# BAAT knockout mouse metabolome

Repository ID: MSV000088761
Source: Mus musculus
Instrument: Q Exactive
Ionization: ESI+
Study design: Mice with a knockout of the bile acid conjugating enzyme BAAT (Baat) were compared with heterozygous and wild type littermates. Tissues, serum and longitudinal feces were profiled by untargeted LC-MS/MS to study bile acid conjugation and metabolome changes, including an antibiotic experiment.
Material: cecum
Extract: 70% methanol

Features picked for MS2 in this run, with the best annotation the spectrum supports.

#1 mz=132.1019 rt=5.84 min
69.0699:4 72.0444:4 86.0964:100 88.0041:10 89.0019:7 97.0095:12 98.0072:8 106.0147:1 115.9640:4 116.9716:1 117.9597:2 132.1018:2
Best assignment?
Likely formula C6H13NO2 ([M+H]+, ion C6H14NO2+). Confidence 1.00.
Candidates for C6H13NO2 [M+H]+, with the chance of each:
- Leucine, CC(C)CC(N)C(=O)O: 13%
- Isoleucine, CCC(C)C(N)C(=O)O: 6%
- Norleucine, CCCCC(N)C(=O)O: 4%
- something else: 77%
Peaks:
- 69.0699 C5H9+ (CH5NO2 lost)
- 72.0444 C3H6NO+ (C3H8O lost)
- 86.0964 C5H12N+ (CH2O2 lost)
- 132.1018 C6H14NO2+ (precursor)

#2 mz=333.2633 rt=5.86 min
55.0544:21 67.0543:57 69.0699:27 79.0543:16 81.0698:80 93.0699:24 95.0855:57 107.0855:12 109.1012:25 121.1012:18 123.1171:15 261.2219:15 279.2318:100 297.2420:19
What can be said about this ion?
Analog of 13,14-dihydro Prostaglandin F1-alpha (CCCCCC(O)CCC1C(O)CC(O)C1CCCCCCC(=O)O); mass difference -26.0157, -C2H2. That gives C18H36O5 ([M+H]+). Suggests C2H2 fewer. Treat the relationship as a lead only.
Peaks:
- 55.0544 C4H7+
- 67.0543 C5H7+
- 69.0699 C5H9+
- 79.0543 C6H7+
- 81.0698 C6H9+
- 93.0699 C7H9+
- 95.0855 C7H11+
- 107.0855 C8H11+
- 109.1012 C8H13+
- 121.1012 C9H13+
- 123.1171 C9H15+
- 261.2219 C18H29O+ (H8O4 lost)
- 279.2318 C18H31O2+ (3 H2O lost)
- 297.2420 C18H33O3+ (2 H2O lost)

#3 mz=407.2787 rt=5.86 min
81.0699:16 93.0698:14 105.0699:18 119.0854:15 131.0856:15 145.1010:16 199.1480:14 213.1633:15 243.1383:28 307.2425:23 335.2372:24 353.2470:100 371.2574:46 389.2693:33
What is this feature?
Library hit: 3-alpha-7-beta-12-keto; C24H38O5; [M+H]+; CC(CCC(=O)O)C1CCC2C3C(O)CC4CC(O)CCC4(C)C3CC(=O)C12C.
Peaks:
- 81.0699 C6H9+
- 93.0698 C7H9+
- 105.0699 C8H9+
- 119.0854 C9H11+
- 131.0856 C10H11+
- 145.1010 C11H13+
- 199.1480 C15H19+
- 213.1633 C16H21+
- 307.2425 C23H31+
- 335.2372 C24H31O+ (H8O4 lost)
- 353.2470 C24H33O2+ (3 H2O lost)
- 371.2574 C24H35O3+ (2 H2O lost)
- 389.2693 C24H37O4+ (H2O lost)

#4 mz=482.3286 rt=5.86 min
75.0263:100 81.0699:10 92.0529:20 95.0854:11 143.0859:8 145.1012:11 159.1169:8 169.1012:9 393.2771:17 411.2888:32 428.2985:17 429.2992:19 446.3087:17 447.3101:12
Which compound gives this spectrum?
Likely formula C27H47NO4S ([M+H]+, ion C27H48NO4S+). Likely class: Steroids and steroid derivatives. Confidence 0.94.
Candidates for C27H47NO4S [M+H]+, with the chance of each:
- CSCCNC(=O)CCC(C)C1CCC2C3C(O)CC4CC(O)CCC4(C)C3CC(O)C12C: 45%
- CSCCNC(=O)CCC(C)C1CCC2C3C(O)C(O)C4CC(O)CCC4(C)C3CCC12C: 14%
- CSCCNC(=O)CCC(C)C1C(O)CC2C3C(O)CC4CC(O)CCC4(C)C3CCC21C (in silico): 3%
- something else: 38%
Peaks:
- 75.0263 C3H7S+
- 81.0699 C6H9+
- 92.0529 C3H10NS+
- 95.0854 C7H11+
- 143.0859 C11H11+
- 145.1012 C11H13+
- 159.1169 C12H15+
- 169.1012 C13H13+
- 428.2985 C27H42NOS+ (3 H2O lost)
- 446.3087 C27H44NO2S+ (2 H2O lost)

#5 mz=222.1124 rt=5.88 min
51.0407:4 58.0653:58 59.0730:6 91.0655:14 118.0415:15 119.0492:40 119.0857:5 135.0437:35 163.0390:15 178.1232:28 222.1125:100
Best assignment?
The ion is C12H16NO3+. Confidence 1.00.
Peaks:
- 58.0653 C3H8N+
- 118.0415 C8H6O+•
- 119.0492 C8H7O+
- 119.0857 C9H11+
- 135.0437 C8H7O2+ (C4H9NO lost)
- 163.0390 C9H7O3+ (C3H9N lost)
- 178.1232 C11H16NO+ (CO2 lost)
- 222.1125 C12H16NO3+ (precursor)

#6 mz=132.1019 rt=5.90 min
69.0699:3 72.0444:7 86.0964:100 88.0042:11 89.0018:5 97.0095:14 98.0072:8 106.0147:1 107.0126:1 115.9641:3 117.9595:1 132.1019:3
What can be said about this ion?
Likely formula C6H13NO2 ([M+H]+, ion C6H14NO2+). Likely class: Carboxylic acids and derivatives. Confidence 1.00.
Candidates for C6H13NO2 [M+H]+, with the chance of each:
- Leucine, CC(C)CC(N)C(=O)O: 13%
- Isoleucine, CCC(C)C(N)C(=O)O: 6%
- Norleucine, CCCCC(N)C(=O)O: 4%
- something else: 77%
Peaks:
- 72.0444 C3H6NO+ (C3H8O lost)
- 86.0964 C5H12N+ (CH2O2 lost)
- 132.1019 C6H14NO2+ (precursor)

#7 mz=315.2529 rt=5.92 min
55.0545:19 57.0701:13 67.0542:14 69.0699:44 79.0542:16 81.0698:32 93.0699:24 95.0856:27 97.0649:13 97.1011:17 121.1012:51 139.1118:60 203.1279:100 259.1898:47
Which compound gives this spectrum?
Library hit: Dibutyl sebacate; C18H34O4; [M+H]+; O=C(CCCCCCCCC(=O)OCCCC)OCCCC.
Peaks:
- 55.0545 C4H7+
- 57.0701 C4H9+ from *CCCC
- 67.0542 C5H7+
- 69.0699 C5H9+
- 79.0542 C6H7+
- 81.0698 C6H9+
- 93.0699 C7H9+
- 95.0856 C7H11+
- 97.0649 C6H9O+
- 97.1011 C7H13+
- 121.1012 C9H13+
- 139.1118 C9H15O+
- 203.1279 C10H19O4+
- 259.1898 C14H27O4+ from *OC(=O)CCCCCCCCC(=O)OCCCC

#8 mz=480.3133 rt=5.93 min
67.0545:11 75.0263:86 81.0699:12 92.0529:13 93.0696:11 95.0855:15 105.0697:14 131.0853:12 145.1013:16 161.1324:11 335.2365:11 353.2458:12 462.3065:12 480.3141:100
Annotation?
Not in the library, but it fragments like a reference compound (CSCCNC1CCC2(C)C(C1)CC(O)C1C2CC(O)C2(C)C(C(C)CCC(=O)O)CCC12) offset by -2.0157 = -H2. Formula C27H45NO4S, [M+H]+. The formula is firmer than the structure.
Peaks:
- 67.0545 C5H7+
- 75.0263 C3H7S+
- 81.0699 C6H9+
- 92.0529 C3H10NS+
- 93.0696 C7H9+
- 95.0855 C7H11+
- 105.0697 C8H9+
- 131.0853 C10H11+
- 145.1013 C11H13+
- 161.1324 C12H17+
- 335.2365 C24H31O+
- 480.3141 C27H46NO4S+ (precursor)

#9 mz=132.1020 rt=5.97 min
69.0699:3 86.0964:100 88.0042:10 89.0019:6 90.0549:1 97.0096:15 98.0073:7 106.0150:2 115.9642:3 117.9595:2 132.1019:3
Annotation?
Likely formula C6H13NO2 ([M+H]+, ion C6H14NO2+). Confidence 1.00.
Candidates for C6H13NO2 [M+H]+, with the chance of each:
- Leucine, CC(C)CC(N)C(=O)O: 13%
- Isoleucine, CCC(C)C(N)C(=O)O: 6%
- Norleucine, CCCCC(N)C(=O)O: 4%
- something else: 77%
Peaks:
- 86.0964 C5H12N+ (CH2O2 lost)
- 132.1019 C6H14NO2+ (precursor)

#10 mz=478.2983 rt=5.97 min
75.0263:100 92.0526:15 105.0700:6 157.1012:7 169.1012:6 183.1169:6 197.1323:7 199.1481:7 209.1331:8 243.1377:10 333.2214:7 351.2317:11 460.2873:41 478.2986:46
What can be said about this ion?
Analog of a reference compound (CSCCNC1CCC2(C)C(C1)CC(O)C1C2CC(O)C2(C)C(C(C)CCC(=O)O)CCC12); mass difference -4.0313, -H4. Ion C27H44NO4S+, neutral C27H43NO4S. The scaffold is a hypothesis.
Peaks:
- 75.0263 C3H7S+
- 92.0526 C3H10NS+
- 105.0700 C8H9+
- 157.1012 C12H13+
- 169.1012 C13H13+
- 183.1169 C14H15+
- 197.1323 C15H17+
- 199.1481 C15H19+
- 209.1331 C16H17+
- 333.2214 C24H29O+
- 351.2317 C24H31O2+
- 460.2873 C27H42NO3S+ (H2O lost)
- 478.2986 C27H44NO4S+ (precursor)

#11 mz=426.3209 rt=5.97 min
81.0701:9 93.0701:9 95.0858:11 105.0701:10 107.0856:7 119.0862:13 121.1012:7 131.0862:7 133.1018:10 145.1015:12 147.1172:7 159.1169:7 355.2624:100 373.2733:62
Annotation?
[M+NH4]+ of cholic acid (C24H40O5); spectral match. CC(CCC(=O)O)C1CCC2C3C(O)CC4CC(O)CCC4(C)C3CC(O)C12C.
Peaks:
- 81.0701 C6H9+
- 93.0701 C7H9+
- 95.0858 C7H11+
- 105.0701 C8H9+
- 107.0856 C8H11+
- 119.0862 C9H11+
- 121.1012 C9H13+
- 131.0862 C10H11+
- 133.1018 C10H13+
- 145.1015 C11H13+
- 147.1172 C11H15+
- 159.1169 C12H15+
- 355.2624 C24H35O2+ (H9NO3 lost)
- 373.2733 C24H37O3+ (2 H2O + NH3 lost)

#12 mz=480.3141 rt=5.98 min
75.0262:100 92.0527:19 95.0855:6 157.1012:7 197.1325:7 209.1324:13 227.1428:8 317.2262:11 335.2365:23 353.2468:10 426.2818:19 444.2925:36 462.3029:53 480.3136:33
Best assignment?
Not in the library, but it fragments like a known compound (CSCCNC1CCC2(C)C(C1)CC(O)C1C2CC(O)C2(C)C(C(C)CCC(=O)O)CCC12) offset by -2.0157 = -H2. Likely C27H45NO4S, observed as [M+H]+. Likely change: two fewer hydrogens (one more ring or double bond). The link is tentative.
Peaks:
- 75.0262 C3H7S+
- 92.0527 C3H10NS+
- 95.0855 C7H11+
- 157.1012 C12H13+
- 197.1325 C15H17+
- 209.1324 C16H17+
- 227.1428 C16H19O+
- 317.2262 C24H29+
- 335.2365 C24H31O+
- 353.2468 C24H33O2+
- 444.2925 C27H42NO2S+ (2 H2O lost)
- 462.3029 C27H44NO3S+ (H2O lost)
- 480.3136 C27H46NO4S+ (precursor)

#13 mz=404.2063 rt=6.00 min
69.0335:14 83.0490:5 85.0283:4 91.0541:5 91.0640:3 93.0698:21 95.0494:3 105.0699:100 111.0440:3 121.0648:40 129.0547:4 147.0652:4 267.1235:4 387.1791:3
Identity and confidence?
Likely formula C22H26O6 ([M+NH4]+, ion C22H30NO6+). Confidence 0.96.
Candidates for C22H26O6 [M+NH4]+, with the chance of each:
- Cc1ccc(C2OC3COC(c4ccc(C)cc4)OC3C(C(O)CO)O2)cc1: 47%
- Cc1ccc(C2OCC(C(O)C(O)C3COC(c4ccc(C)cc4)O3)O2)cc1: 9%
- Cc1ccccc1C1OC2COC(c3ccccc3C)OC2C(C(O)CO)O1: 4%
- Cc1ccc(C2OCC(C3OC(c4ccc(C)cc4)OC3C(O)CO)O2)cc1: 3%
- something else: 37%
Peaks:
- 69.0335 C4H5O+
- 83.0490 C5H7O+
- 85.0283 C4H5O2+
- 91.0541 C7H7+
- 93.0698 C7H9+
- 105.0699 C8H9+
- 121.0648 C8H9O+
- 129.0547 C6H9O3+
- 267.1235 C14H19O5+

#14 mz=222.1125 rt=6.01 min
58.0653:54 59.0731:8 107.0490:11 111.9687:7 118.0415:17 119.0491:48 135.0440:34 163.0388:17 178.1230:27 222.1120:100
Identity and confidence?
The ion is C12H16NO3+. Confidence 1.00.
Peaks:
- 58.0653 C3H8N+
- 107.0490 C7H7O+
- 118.0415 C8H6O+•
- 119.0491 C8H7O+
- 135.0440 C8H7O2+ (C4H9NO lost)
- 163.0388 C9H7O3+ (C3H9N lost)
- 178.1230 C11H16NO+ (CO2 lost)
- 222.1120 C12H16NO3+ (precursor)

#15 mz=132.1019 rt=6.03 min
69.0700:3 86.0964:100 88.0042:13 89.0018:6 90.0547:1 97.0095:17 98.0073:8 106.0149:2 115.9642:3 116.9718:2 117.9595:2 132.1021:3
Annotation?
Likely formula C6H13NO2 ([M+H]+, ion C6H14NO2+). Confidence 1.00.
Candidates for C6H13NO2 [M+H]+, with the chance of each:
- Leucine, CC(C)CC(N)C(=O)O: 13%
- Isoleucine, CCC(C)C(N)C(=O)O: 6%
- Norleucine, CCCCC(N)C(=O)O: 4%
- something else: 77%
Peaks:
- 86.0964 C5H12N+ (CH2O2 lost)
- 132.1021 C6H14NO2+ (precursor)

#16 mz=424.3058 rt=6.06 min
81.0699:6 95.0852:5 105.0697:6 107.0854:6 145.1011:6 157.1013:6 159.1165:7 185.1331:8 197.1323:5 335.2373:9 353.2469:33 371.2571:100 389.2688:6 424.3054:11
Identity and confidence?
[M+NH4]+ of C24H38O5. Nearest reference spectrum 3-Dehydrocholic acid, CC(CCC(=O)O)C1CCC2C3C(O)CC4CC(=O)CCC4(C)C3CC(O)C12C; the fit is partial, so an isomer is as likely.
Peaks:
- 81.0699 C6H9+
- 95.0852 C7H11+
- 105.0697 C8H9+
- 107.0854 C8H11+
- 145.1011 C11H13+
- 157.1013 C12H13+
- 159.1165 C12H15+
- 185.1331 C14H17+
- 197.1323 C15H17+
- 335.2373 C24H31O+ (H11NO4 lost)
- 353.2469 C24H33O2+ (H9NO3 lost)
- 371.2571 C24H35O3+ (2 H2O + NH3 lost)
- 424.3054 C24H42NO5+ (precursor)

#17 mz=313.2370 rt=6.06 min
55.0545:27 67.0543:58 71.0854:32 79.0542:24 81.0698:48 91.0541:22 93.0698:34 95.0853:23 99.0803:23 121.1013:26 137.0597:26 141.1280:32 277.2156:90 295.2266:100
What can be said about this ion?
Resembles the [M+H-H2O]+ spectrum of FA 18:2;O3 (m/z 311.2217); the precursor differs by +H2. Ion formula C18H33O4+. The scaffold is a hypothesis.
Peaks:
- 55.0545 C4H7+
- 67.0543 C5H7+
- 71.0854 C5H11+
- 79.0542 C6H7+
- 81.0698 C6H9+
- 91.0541 C7H7+
- 93.0698 C7H9+
- 95.0853 C7H11+
- 99.0803 C6H11O+
- 121.1013 C9H13+
- 277.2156 C18H29O2+ (2 H2O lost)
- 295.2266 C18H31O3+ (H2O lost)

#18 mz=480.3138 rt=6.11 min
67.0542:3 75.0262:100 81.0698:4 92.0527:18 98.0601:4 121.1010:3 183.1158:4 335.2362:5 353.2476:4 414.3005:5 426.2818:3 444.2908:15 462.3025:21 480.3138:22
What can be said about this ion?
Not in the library, but it fragments like a known compound (CSCCNC1CCC2(C)C(C1)CC(O)C1C2CC(O)C2(C)C(C(C)CCC(=O)O)CCC12) offset by -2.0157 = -H2. So [M+H]+ of C27H45NO4S. The formula is firmer than the structure.
Peaks:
- 67.0542 C5H7+
- 75.0262 C3H7S+
- 81.0698 C6H9+
- 92.0527 C3H10NS+
- 121.1010 C9H13+
- 183.1158 C14H15+
- 335.2362 C24H31O+
- 353.2476 C24H33O2+
- 462.3025 C27H44NO3S+ (H2O lost)
- 480.3138 C27H46NO4S+ (precursor)

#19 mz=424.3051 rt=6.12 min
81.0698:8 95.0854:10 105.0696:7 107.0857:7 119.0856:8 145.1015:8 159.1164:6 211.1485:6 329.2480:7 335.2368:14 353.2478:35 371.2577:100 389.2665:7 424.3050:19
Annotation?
Tentative: 3-Dehydrocholic acid (C24H38O5, [M+NH4]+), CC(CCC(=O)O)C1CCC2C3C(O)CC4CC(=O)CCC4(C)C3CC(O)C12C, or a close isomer.
Peaks:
- 81.0698 C6H9+
- 95.0854 C7H11+
- 105.0696 C8H9+
- 107.0857 C8H11+
- 119.0856 C9H11+
- 145.1015 C11H13+
- 159.1164 C12H15+
- 211.1485 C16H19+
- 335.2368 C24H31O+ (H11NO4 lost)
- 353.2478 C24H33O2+ (H9NO3 lost)
- 371.2577 C24H35O3+ (2 H2O + NH3 lost)
- 424.3050 C24H42NO5+ (precursor)

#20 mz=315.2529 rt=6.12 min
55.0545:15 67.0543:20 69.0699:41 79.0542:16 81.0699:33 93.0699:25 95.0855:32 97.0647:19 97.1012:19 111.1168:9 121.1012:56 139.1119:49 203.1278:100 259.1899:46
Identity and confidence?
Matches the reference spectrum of Dibutyl sebacate. Formula C18H34O4, ion [M+H]+, structure CCCCOC(=O)CCCCCCCCC(=O)OCCCC.
Peaks:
- 55.0545 C4H7+
- 67.0543 C5H7+
- 69.0699 C5H9+
- 79.0542 C6H7+
- 81.0699 C6H9+
- 93.0699 C7H9+
- 95.0855 C7H11+
- 97.0647 C6H9O+
- 97.1012 C7H13+
- 111.1168 C8H15+
- 121.1012 C9H13+
- 139.1119 C9H15O+
- 203.1278 C10H19O4+
- 259.1899 C14H27O4+ from *OC(=O)CCCCCCCCC(=O)OCCCC

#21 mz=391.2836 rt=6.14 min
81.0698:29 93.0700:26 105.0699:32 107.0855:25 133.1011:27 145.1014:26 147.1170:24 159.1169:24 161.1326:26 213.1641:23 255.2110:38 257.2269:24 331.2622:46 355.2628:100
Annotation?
The ion is C24H39O4+. Confidence 1.00.
Peaks:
- 81.0698 C6H9+
- 93.0700 C7H9+
- 105.0699 C8H9+
- 107.0855 C8H11+
- 133.1011 C10H13+
- 145.1014 C11H13+
- 147.1170 C11H15+
- 159.1169 C12H15+
- 161.1326 C12H17+
- 213.1641 C16H21+
- 255.2110 C19H27+
- 257.2269 C19H29+
- 331.2622 C22H35O2+ (C2H4O2 lost)
- 355.2628 C24H35O2+ (2 H2O lost)

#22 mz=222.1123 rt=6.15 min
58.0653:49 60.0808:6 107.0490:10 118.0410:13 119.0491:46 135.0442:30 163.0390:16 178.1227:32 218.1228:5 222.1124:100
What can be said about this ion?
The ion is C12H16NO3+. Confidence 1.00.
Peaks:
- 58.0653 C3H8N+
- 60.0808 C3H10N+
- 107.0490 C7H7O+
- 118.0410 C8H6O+•
- 119.0491 C8H7O+
- 135.0442 C8H7O2+ (C4H9NO lost)
- 163.0390 C9H7O3+ (C3H9N lost)
- 178.1227 C11H16NO+ (CO2 lost)
- 222.1124 C12H16NO3+ (precursor)

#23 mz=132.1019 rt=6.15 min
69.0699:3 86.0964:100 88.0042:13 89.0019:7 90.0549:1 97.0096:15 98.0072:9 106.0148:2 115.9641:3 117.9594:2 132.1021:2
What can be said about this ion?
Likely formula C6H13NO2 ([M+H]+, ion C6H14NO2+). Confidence 1.00.
Candidates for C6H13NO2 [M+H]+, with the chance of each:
- Leucine, CC(C)CC(N)C(=O)O: 13%
- Isoleucine, CCC(C)C(N)C(=O)O: 6%
- Norleucine, CCCCC(N)C(=O)O: 4%
- something else: 77%
Peaks:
- 86.0964 C5H12N+ (CH2O2 lost)
- 132.1021 C6H14NO2+ (precursor)

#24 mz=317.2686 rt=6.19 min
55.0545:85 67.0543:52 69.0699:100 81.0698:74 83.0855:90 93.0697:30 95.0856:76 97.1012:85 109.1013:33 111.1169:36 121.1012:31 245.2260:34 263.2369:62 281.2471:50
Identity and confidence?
Likely formula C18H36O4 ([M+H]+, ion C18H37O4+). Confidence 0.96.
Peaks:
- 55.0545 C4H7+
- 67.0543 C5H7+
- 69.0699 C5H9+
- 81.0698 C6H9+
- 83.0855 C6H11+
- 93.0697 C7H9+
- 95.0856 C7H11+
- 97.1012 C7H13+
- 109.1013 C8H13+
- 111.1169 C8H15+
- 121.1012 C9H13+
- 245.2260 C18H29+ (H8O4 lost)
- 263.2369 C18H31O+ (3 H2O lost)
- 281.2471 C18H33O2+ (2 H2O lost)

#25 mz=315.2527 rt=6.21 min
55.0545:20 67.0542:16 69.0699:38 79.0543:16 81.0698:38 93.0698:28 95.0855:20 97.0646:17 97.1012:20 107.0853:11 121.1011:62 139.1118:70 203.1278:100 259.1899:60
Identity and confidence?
Putatively Dibutyl sebacate (C18H34O4, [M+H]+): CCCCOC(=O)CCCCCCCCC(=O)OCCCC.
Peaks:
- 55.0545 C4H7+
- 67.0542 C5H7+
- 69.0699 C5H9+
- 79.0543 C6H7+
- 81.0698 C6H9+
- 93.0698 C7H9+
- 95.0855 C7H11+
- 97.0646 C6H9O+
- 97.1012 C7H13+
- 107.0853 C8H11+
- 121.1011 C9H13+
- 139.1118 C9H15O+
- 203.1278 C10H19O4+
- 259.1899 C14H27O4+ from *OC(=O)CCCCCCCCC(=O)OCCCC

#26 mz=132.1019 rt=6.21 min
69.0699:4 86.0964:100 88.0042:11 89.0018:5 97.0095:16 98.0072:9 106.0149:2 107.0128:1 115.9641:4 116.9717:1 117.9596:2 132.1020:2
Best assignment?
Likely formula C6H13NO2 ([M+H]+, ion C6H14NO2+). Confidence 1.00.
Candidates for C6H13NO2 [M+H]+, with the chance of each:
- Leucine, CC(C)CC(N)C(=O)O: 13%
- Isoleucine, CCC(C)C(N)C(=O)O: 6%
- Norleucine, CCCCC(N)C(=O)O: 4%
- something else: 77%
Peaks:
- 86.0964 C5H12N+ (CH2O2 lost)
- 132.1020 C6H14NO2+ (precursor)

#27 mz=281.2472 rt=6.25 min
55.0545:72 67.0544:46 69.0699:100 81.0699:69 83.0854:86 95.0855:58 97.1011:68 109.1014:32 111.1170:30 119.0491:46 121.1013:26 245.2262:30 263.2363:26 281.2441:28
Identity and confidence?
The ion is C18H33O2+. Likely class: Fatty Acyls. Confidence 1.00.
Peaks:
- 55.0545 C4H7+
- 67.0544 C5H7+
- 69.0699 C5H9+
- 81.0699 C6H9+
- 83.0854 C6H11+
- 95.0855 C7H11+
- 97.1011 C7H13+
- 109.1014 C8H13+
- 111.1170 C8H15+
- 121.1013 C9H13+
- 245.2262 C18H29+ (2 H2O lost)
- 263.2363 C18H31O+ (H2O lost)
- 281.2441 C18H33O2+ (precursor)

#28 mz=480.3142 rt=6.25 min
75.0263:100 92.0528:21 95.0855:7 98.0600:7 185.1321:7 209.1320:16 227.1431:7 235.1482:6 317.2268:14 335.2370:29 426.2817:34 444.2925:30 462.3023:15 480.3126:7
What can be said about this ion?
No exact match. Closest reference: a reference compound, CSCCNC1CCC2(C)C(C1)CC(O)C1C2CC(O)C2(C)C(C(C)CCC(=O)O)CCC12 ([M+H]+ 482.3299), shifted by -2.0157 (-H2). Ion C27H46NO4S+, neutral C27H45NO4S. The scaffold is a hypothesis.
Peaks:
- 75.0263 C3H7S+
- 92.0528 C3H10NS+
- 95.0855 C7H11+
- 185.1321 C14H17+
- 209.1320 C16H17+
- 227.1431 C16H19O+
- 317.2268 C24H29+
- 335.2370 C24H31O+
- 444.2925 C27H42NO2S+ (2 H2O lost)
- 462.3023 C27H44NO3S+ (H2O lost)
- 480.3126 C27H46NO4S+ (precursor)

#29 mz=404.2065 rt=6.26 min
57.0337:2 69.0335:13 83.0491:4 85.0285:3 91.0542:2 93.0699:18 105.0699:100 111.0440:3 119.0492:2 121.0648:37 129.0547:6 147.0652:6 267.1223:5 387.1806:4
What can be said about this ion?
Likely formula C22H26O6 ([M+NH4]+, ion C22H30NO6+). Confidence 0.97.
Candidates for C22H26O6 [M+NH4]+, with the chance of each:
- Cc1ccc(C2OC3COC(c4ccc(C)cc4)OC3C(C(O)CO)O2)cc1: 47%
- Cc1ccc(C2OCC(C(O)C(O)C3COC(c4ccc(C)cc4)O3)O2)cc1: 9%
- Cc1ccccc1C1OC2COC(c3ccccc3C)OC2C(C(O)CO)O1: 4%
- Cc1ccc(C2OCC(C3OC(c4ccc(C)cc4)OC3C(O)CO)O2)cc1: 3%
- something else: 37%
Peaks:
- 69.0335 C4H5O+
- 93.0699 C7H9+
- 105.0699 C8H9+
- 121.0648 C8H9O+
- 129.0547 C6H9O3+
- 147.0652 C6H11O4+
- 267.1223 C14H19O5+
- 387.1806 C22H27O6+ (NH3 lost)

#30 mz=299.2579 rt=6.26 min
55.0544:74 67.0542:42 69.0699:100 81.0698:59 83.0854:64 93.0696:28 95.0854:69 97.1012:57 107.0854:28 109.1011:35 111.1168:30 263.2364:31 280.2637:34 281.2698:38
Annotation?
The ion is C18H35O3+. Confidence 1.00.
Peaks:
- 55.0544 C4H7+
- 67.0542 C5H7+
- 69.0699 C5H9+
- 81.0698 C6H9+
- 83.0854 C6H11+
- 93.0696 C7H9+
- 95.0854 C7H11+
- 97.1012 C7H13+
- 107.0854 C8H11+
- 109.1011 C8H13+
- 111.1168 C8H15+
- 263.2364 C18H31O+ (2 H2O lost)

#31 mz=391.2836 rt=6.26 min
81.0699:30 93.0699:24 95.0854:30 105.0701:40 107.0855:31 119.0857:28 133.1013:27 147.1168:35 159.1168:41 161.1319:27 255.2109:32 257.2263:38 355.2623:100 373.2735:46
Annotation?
The ion is C24H39O4+. Confidence 1.00.
Peaks:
- 81.0699 C6H9+
- 93.0699 C7H9+
- 95.0854 C7H11+
- 105.0701 C8H9+
- 107.0855 C8H11+
- 119.0857 C9H11+
- 133.1013 C10H13+
- 147.1168 C11H15+
- 159.1168 C12H15+
- 161.1319 C12H17+
- 255.2109 C19H27+
- 257.2263 C19H29+
- 355.2623 C24H35O2+ (2 H2O lost)
- 373.2735 C24H37O3+ (H2O lost)

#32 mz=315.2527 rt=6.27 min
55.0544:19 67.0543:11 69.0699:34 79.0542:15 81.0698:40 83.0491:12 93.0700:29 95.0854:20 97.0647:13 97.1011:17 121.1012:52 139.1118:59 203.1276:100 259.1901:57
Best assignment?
[M+H]+, C18H34O4, CCCCOC(=O)CCCCCCCCC(=O)OCCCC, Dibutyl sebacate [level 2] Regioisomers cannot be ruled out by MS2.
Peaks:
- 55.0544 C4H7+
- 67.0543 C5H7+
- 69.0699 C5H9+
- 79.0542 C6H7+
- 81.0698 C6H9+
- 83.0491 C5H7O+
- 93.0700 C7H9+
- 95.0854 C7H11+
- 97.0647 C6H9O+
- 97.1011 C7H13+
- 121.1012 C9H13+
- 139.1118 C9H15O+
- 203.1276 C10H19O4+
- 259.1901 C14H27O4+ from *OC(=O)CCCCCCCCC(=O)OCCCC

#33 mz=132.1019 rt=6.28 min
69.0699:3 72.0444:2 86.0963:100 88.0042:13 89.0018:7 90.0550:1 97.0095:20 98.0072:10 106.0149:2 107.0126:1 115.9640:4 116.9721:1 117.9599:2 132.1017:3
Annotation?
Likely formula C6H13NO2 ([M+H]+, ion C6H14NO2+). Confidence 1.00.
Candidates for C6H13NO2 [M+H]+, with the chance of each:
- Leucine, CC(C)CC(N)C(=O)O: 13%
- Isoleucine, CCC(C)C(N)C(=O)O: 6%
- Norleucine, CCCCC(N)C(=O)O: 4%
- something else: 77%
Peaks:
- 86.0963 C5H12N+ (CH2O2 lost)
- 132.1017 C6H14NO2+ (precursor)
